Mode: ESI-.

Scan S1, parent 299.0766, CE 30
strong (>30%): 137.0242 [C7H5O3-]
medium (5-30%): 93.0344 [C6H5O-]
What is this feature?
Likely formula C13H16O8 ([M-H]-, ion C13H15O8-). Confidence 0.97. RT = 193 s.
Chance of each structure for C13H16O8 [M-H]-: Benzoic acid + 1O, O-Hex, O=C(O)c1ccc(OC2OC(CO)C(O)C(O)C2O)cc1: 0.15; other: 0.85

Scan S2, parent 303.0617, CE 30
strong (>30%): 187.0509 [C10H7N2O2-] 259.0719 [C13H11N2O4- (CO2 lost)] 115.0034 [C4H3O4-] 144.0452 [C9H6NO-]
medium (5-30%): 303.0596 [C14H11N2O6- (precursor)] 241.0614 [C13H9N2O3- (CH2O3 lost)] 215.0821 [C12H11N2O2- (C2O4 lost)] 71.0137 [C3H3O2-] 188.0351 [C10H6NO3-]
weak (<5%): 80.9651
Identity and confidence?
The ion is C14H11N2O6-. Confidence 1.00. RT = 194 s

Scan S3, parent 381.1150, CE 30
strong (>30%): 190.0540 [C7H12NO3S-]
medium (5-30%): 148.0435 [C5H10NO2S-] 142.0509 [C6H8NO3-] 145.9307 202.0510 [C11H8NO3-] 158.0605 [C10H8NO-]
weak (<5%): 128.0348 [C5H6NO3-]
What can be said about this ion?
The ion is C14H25N2O6S2-. Confidence 1.00. RT = 194 s

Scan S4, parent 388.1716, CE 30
strong (>30%): 128.0351 [C5H6NO3-]
medium (5-30%): 241.1196 [C11H17N2O4-] 259.1303 [C11H19N2O5-] 227.1032 [C10H15N2O4-] 130.0871 [C6H12NO2-] 167.0457 [C7H7N2O3-] 137.0241 [C7H5O3-] 250.0648 352.1507 [C16H22N3O6- (2 H2O lost)] 267.0710
What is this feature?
The ion is C16H26N3O8-. Likely class: Carboxylic acids and derivatives. Confidence 0.99. RT = 194 s

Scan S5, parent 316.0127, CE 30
strong (>30%): 236.0559 [C11H10NO5- (SO3 lost)] 279.9498 100.0038 [C3H2NO3-] 135.0449 [C8H7O2-]
medium (5-30%): 316.0121 [C11H10NO8S- (precursor)] 220.9363 139.0503 183.0412 169.0864 236.0920
Best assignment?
Likely formula C11H11NO8S ([M-H]-, ion C11H10NO8S-). Confidence 0.99. RT = 194 s

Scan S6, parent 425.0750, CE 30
strong (>30%): 425.0744 [C15H21O12S- (precursor)]
medium (5-30%): 96.9599 [HO4S-] 241.0018 [C6H9O8S-]
weak (<5%): 410.0510 79.9573 138.9705 [C2H3O5S-] 389.1797 242.0083
Best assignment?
Likely formula C15H22O12S ([M-H]-, ion C15H21O12S-). Confidence 0.98. RT = 195 s.
Chance of each structure for C15H22O12S [M-H]-: COc1cc(OC2OC(COS(=O)(=O)O)C(O)C(O)C2O)cc(OC)c1OC: 0.31; other: 0.69

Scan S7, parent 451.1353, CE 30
strong (>30%): 451.1347 [C20H23N2O10- (precursor)] 173.0718 [C10H9N2O-] 335.1242 [C16H19N2O6-] 132.0300 [C4H6NO4-] 292.1187 [C15H18NO5-]
medium (5-30%): 336.1075 [C16H18NO7-] 407.1448 [C19H23N2O8- (CO2 lost)] 271.1552 115.0037 [C4H3O4-] 405.2642
Which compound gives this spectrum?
Likely formula C20H24N2O10 ([M-H]-, ion C20H23N2O10-). Confidence 0.99. RT = 195 s.
Chance of each structure for C20H24N2O10 [M-H]-: O=C(O)CC(NC(=O)Cc1cn(C2OC(CO)C(O)C(O)C2O)c2ccccc12)C(=O)O (in silico): 0.17; other: 0.83

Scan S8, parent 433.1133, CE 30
strong (>30%): 313.0709 [C17H13O6-] 343.0811 [C18H15O7- (C3H6O3 lost)] 285.0762 [C16H13O5-]
medium (5-30%): 315.0862 [C17H15O6-] 355.0802
Best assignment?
Likely formula C21H22O10 ([M-H]-, ion C21H21O10-). Confidence 0.99. RT = 196 s

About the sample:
Organism: Mus musculus
MS platform: Thermo Orbitrap Exploris 120
Sample: dose: 12 mg/kg; treatment: sodium fluoride (gavage); material: ileal contents; strain: C57BL/6J; extract: 80% methanol-water; time: 8 weeks
Study: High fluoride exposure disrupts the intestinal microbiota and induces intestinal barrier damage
